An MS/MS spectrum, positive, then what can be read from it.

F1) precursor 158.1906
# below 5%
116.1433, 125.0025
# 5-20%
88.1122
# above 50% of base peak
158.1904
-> The ion is C10H24N+. Class: Organonitrogen compounds. (p = 1.00). RT = 313 s.
Assigned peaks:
- 88.1122 C5H14N+ (loss of C5H10)
- 116.1433 C7H18N+ (loss of C3H6)
- 158.1904 C10H24N+ precursor

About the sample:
Source given for the study: environmental samples
Instrument: Q Exactive
Preparation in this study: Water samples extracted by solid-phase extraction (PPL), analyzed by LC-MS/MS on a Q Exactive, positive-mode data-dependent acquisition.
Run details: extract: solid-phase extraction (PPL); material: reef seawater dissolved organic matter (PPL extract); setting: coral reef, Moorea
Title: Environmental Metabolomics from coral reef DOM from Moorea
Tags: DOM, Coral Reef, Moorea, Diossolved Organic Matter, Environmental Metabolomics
